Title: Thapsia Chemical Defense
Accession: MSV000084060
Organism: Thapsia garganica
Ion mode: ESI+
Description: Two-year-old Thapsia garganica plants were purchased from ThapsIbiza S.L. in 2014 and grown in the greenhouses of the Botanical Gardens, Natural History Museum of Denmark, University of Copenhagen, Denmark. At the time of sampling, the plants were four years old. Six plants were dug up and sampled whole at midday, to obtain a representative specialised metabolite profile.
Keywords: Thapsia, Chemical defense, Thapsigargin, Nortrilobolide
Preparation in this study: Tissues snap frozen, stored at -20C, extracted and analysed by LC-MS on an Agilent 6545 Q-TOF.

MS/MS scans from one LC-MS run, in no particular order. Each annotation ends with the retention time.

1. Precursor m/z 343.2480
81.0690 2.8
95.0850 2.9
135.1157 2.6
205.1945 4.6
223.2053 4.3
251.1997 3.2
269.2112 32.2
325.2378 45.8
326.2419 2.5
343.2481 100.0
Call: Ion C19H35O5+, likely [M+H]+ of C19H34O5; structure open. Estimated probability 0.81. tR 3.7 min.
Structure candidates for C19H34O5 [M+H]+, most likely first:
2-(hydroxymethyl)-1,4-dioxacycloicosane-5,20-dione, O=C1CCCCCCCCCCCCCCC(=O)OC(CO)CO1 (0.15)
3-hydroxy-1,5-dioxacyclohenicosane-6,21-dione, O=C1CCCCCCCCCCCCCCC(=O)OCC(O)CO1 (0.05)
other (0.80)
Peak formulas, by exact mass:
81.0690 = C6H9+
95.0850 = C7H11+
135.1157 = C10H15+
205.1945 = C15H25+
223.2053 = C15H27O+
251.1997 = C16H27O2+ (C3H8O3 lost)
269.2112 = C16H29O3+ (C3H6O2 lost)
325.2378 = C19H33O4+ (H2O lost)
343.2481 = C19H35O5+ precursor

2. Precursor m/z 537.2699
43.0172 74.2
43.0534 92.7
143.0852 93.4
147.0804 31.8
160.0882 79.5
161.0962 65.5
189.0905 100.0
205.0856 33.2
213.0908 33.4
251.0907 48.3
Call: The ion is C28H41O10+. Estimated probability 0.93. tR 3.9 min.
Peak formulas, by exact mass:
43.0172 = C2H3O+
43.0534 = C3H7+
143.0852 = C11H11+
147.0804 = C10H11O+
160.0882 = C11H12O+•
161.0962 = C11H13O+
189.0905 = C12H13O2+
205.0856 = C12H13O3+
213.0908 = C14H13O2+
251.0907 = C13H15O5+

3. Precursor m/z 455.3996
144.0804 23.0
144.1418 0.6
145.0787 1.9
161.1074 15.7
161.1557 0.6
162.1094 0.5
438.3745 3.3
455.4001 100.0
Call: tryptamine-C20:0, C30H50N2O, [M+H]+, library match (level 2). SMILES C(CCCC)CCCCCCCCCCCCCCC(O)=NCCc1c[nH]c2ccccc12 Chain, branch and double-bond positions are not determined. tR 6.6 min.
Peak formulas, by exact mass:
144.0804 = C10H10N+
161.1074 = C10H13N2+
438.3745 = C30H48NO+ (NH3 lost)
455.4001 = C30H51N2O+ precursor

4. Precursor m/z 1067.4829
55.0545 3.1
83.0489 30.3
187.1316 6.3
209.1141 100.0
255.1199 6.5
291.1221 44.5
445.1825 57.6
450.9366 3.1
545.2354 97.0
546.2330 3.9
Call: The ion is C54H76NaO20+. Estimated probability 0.93. tR 3.8 min.
Peak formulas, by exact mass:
83.0489 = C5H7O+
187.1316 = C10H19O3+
209.1141 = C10H18NaO3+
255.1199 = C11H20NaO5+
291.1221 = C16H19O5+

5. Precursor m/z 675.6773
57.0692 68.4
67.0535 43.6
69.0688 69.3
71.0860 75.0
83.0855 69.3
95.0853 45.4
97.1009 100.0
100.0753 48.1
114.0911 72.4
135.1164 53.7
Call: The ion is C44H87N2O2+. Estimated probability 1.00. tR 6.0 min.
Peak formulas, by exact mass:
57.0692 = C4H9+
67.0535 = C5H7+
69.0688 = C5H9+
71.0860 = C5H11+
83.0855 = C6H11+
95.0853 = C7H11+
97.1009 = C7H13+
100.0753 = C5H10NO+
114.0911 = C6H12NO+
135.1164 = C10H15+

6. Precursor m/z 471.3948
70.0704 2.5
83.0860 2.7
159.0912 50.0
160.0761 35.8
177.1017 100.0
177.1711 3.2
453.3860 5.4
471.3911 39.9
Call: Level 3: C30H50N2O2 | [M+H]+ | N-arachinoyl-5-hydroxytryptamide or isomer | CCCCCCCCCCCCCCCCCCCC(=O)NCCc1c[nH]c2ccc(O)cc12 Chain, branch and double-bond positions are not determined. tR 6.1 min.
Peak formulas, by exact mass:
159.0912 = C10H11N2+
160.0761 = C10H10NO+
177.1017 = C10H13N2O+
453.3860 = C30H49N2O+ (H2O lost)
471.3911 = C30H51N2O2+ precursor

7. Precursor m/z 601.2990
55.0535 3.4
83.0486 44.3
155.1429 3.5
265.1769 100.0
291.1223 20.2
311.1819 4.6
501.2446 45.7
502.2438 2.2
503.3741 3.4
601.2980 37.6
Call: Ion C31H46NaO10+, likely [M+Na]+ of C31H46O10; structure open. Estimated probability 0.92. tR 5.1 min.
Structure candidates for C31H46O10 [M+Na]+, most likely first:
CC=C(C)C(=O)OC(c1cc(OC)c2c(c1)OCO2)C(C)OC(=O)C(C)(O)C(C)OC(=O)CCCCCCCCC (in silico) (0.22)
other (0.78)
Peak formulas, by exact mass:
83.0486 = C5H7O+
265.1769 = C14H26NaO3+
291.1223 = C16H19O5+
311.1819 = C15H28NaO5+
601.2980 = C31H46NaO10+ precursor

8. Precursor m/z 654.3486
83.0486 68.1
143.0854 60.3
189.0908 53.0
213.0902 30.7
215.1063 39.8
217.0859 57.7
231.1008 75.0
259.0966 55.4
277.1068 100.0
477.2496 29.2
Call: Ion C33H52NO12+, likely [M+NH4]+ of C33H48O12; structure open. Estimated probability 0.93. tR 3.9 min.
Structure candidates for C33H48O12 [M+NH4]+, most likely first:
CC=C(C)C(=O)OC1C(C)=C2C(C1OC(=O)CCCCCC)C(C)(OC(C)=O)CC(OC(=O)CCC)C1(O)C2OC(=O)C1(C)O (in silico) (0.13)
CC=C(C)C(=O)OC1C(C)=C2C(C1OC(=O)CCCCCCC)C(C)(OC(C)=O)CC(OC(=O)CC)C1(O)C2OC(=O)C1(C)O (0.07)
CC=C(C)C(=O)OC1C(C)=C2C(C1OC(=O)CCCCC)C(C)(OC(C)=O)CC(OC(=O)CCC)C1(O)C2OC2OCOC21C (0.03)
other (0.77)
Peak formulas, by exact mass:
83.0486 = C5H7O+
143.0854 = C11H11+
189.0908 = C12H13O2+
213.0902 = C14H13O2+
215.1063 = C14H15O2+
217.0859 = C13H13O3+
231.1008 = C14H15O3+
259.0966 = C15H15O4+
277.1068 = C15H17O5+
477.2496 = C26H37O8+

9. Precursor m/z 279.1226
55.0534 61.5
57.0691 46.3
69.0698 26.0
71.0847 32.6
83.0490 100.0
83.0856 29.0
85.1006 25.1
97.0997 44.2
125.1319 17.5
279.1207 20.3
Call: Ion C15H19O5+, likely [M+H]+ of C15H18O5; structure open. Estimated probability 0.94. tR 4.7 min.
Peak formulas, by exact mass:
55.0534 = C4H7+
57.0691 = C4H9+
69.0698 = C5H9+
71.0847 = C5H11+
83.0490 = C5H7O+
83.0856 = C6H11+
85.1006 = C6H13+
279.1207 = C15H19O5+ precursor

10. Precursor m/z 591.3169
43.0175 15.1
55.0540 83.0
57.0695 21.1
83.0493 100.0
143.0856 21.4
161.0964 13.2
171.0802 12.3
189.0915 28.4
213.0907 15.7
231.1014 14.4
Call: The ion is C32H47O10+. Estimated probability 0.97. tR 4.2 min.
Peak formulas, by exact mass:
43.0175 = C2H3O+
55.0540 = C4H7+
57.0695 = C4H9+
83.0493 = C5H7O+
143.0856 = C11H11+
161.0964 = C11H13O+
171.0802 = C12H11O+
189.0915 = C12H13O2+
213.0907 = C14H13O2+
231.1014 = C14H15O3+

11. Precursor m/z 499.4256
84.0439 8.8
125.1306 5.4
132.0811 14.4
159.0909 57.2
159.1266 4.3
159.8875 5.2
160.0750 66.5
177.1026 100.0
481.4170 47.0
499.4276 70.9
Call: C32H54N2O2, [M+H]+: N-behenoyl-5-hydroxytryptamide or an isomer (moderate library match). CCCCCCCCCCCCCCCCCCCCCC(=O)NCCc1c[nH]c2ccc(O)cc12 Branching and double-bond position are not determined by this spectrum. tR 7.1 min.
Peak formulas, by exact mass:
84.0439 = C4H6NO+
132.0811 = C9H10N+
159.0909 = C10H11N2+
160.0750 = C10H10NO+
177.1026 = C10H13N2O+
481.4170 = C32H53N2O+ (H2O lost)
499.4276 = C32H55N2O2+ precursor

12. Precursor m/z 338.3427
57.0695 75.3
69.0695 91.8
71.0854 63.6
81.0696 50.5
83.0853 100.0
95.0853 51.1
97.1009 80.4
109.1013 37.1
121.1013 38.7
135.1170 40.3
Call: The ion is C22H44NO+. Estimated probability 1.00. tR 6.0 min.
Peak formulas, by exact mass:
57.0695 = C4H9+
69.0695 = C5H9+
71.0854 = C5H11+
81.0696 = C6H9+
83.0853 = C6H11+
95.0853 = C7H11+
97.1009 = C7H13+
109.1013 = C8H13+
121.1013 = C9H13+
135.1170 = C10H15+

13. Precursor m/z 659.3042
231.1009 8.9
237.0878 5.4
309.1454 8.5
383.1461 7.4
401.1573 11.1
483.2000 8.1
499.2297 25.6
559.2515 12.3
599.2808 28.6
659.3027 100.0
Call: Ion C33H48NaO12+, likely [M+Na]+ of C33H48O12; structure open. Estimated probability 0.94. tR 3.8 min.
Structure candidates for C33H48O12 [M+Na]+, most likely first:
CC=C(C)C(=O)OC1C(C)=C2C(C1OC(=O)CCCCCCC)C(C)(OC(C)=O)CC(OC(=O)CC)C1(O)C2OC(=O)C1(C)O (0.07)
CC=C(C)C(=O)OC1C(C)=C2C(C1OC(=O)CCCCC)C(C)(OC(C)=O)CC(OC(=O)C(C)CC)C1(O)C2OC(=O)C1(C)O (in silico) (0.07)
CC=C(C)C(=O)OC1C(C)=C2C(C1OC(=O)CCCCC)C(C)(OC(C)=O)CC(OC(=O)CCC)C1(O)C2OC2OCOC21C (0.04)
other (0.82)
Peak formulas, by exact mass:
231.1009 = C14H15O3+
237.0878 = C14H14NaO2+
309.1454 = C18H22NaO3+
483.2000 = C25H32NaO8+
599.2808 = C31H44NaO10+ (C2H4O2 lost)
659.3027 = C33H48NaO12+ precursor

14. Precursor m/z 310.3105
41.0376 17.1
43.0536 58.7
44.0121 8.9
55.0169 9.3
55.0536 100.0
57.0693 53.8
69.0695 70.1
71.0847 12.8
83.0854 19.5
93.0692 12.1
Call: The ion is C20H40NO+. Estimated probability 0.99. tR 5.3 min.
Peak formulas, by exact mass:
41.0376 = C3H5+
43.0536 = C3H7+
44.0121 = CH2NO+
55.0169 = C3H3O+
55.0536 = C4H7+
57.0693 = C4H9+
69.0695 = C5H9+
71.0847 = C5H11+
83.0854 = C6H11+
93.0692 = C7H9+

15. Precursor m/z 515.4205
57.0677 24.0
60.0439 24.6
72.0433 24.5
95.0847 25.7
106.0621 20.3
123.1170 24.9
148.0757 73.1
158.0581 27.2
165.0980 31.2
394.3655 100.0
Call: Ion C32H55N2O3+, likely [M+H]+ of C32H54N2O3; structure open. Estimated probability 0.93. tR 6.9 min.
Peak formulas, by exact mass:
60.0439 = C2H6NO+
72.0433 = C3H6NO+
95.0847 = C7H11+
123.1170 = C9H15+
148.0757 = C9H10NO+
394.3655 = C25H48NO2+

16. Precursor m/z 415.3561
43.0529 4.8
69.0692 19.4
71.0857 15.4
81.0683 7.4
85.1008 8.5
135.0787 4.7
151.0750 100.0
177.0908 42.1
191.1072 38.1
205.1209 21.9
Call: The ion is C28H47O2+. Estimated probability 0.99. tR 6.8 min.
Structure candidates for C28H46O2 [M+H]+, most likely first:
CC(C)=CCCC(C)CCCC(C)CCCC1(C)CCc2cc(O)c(C)c(C)c2O1 (0.15)
CC(C)=CCCC(C)CCCC(C)CCCC1(C)CCc2c(C)c(O)cc(C)c2O1 (0.07)
other (0.78)
Peak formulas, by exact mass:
69.0692 = C5H9+
71.0857 = C5H11+
85.1008 = C6H13+
151.0750 = C9H11O2+
177.0908 = C11H13O2+
191.1072 = C12H15O2+
205.1209 = C13H17O2+
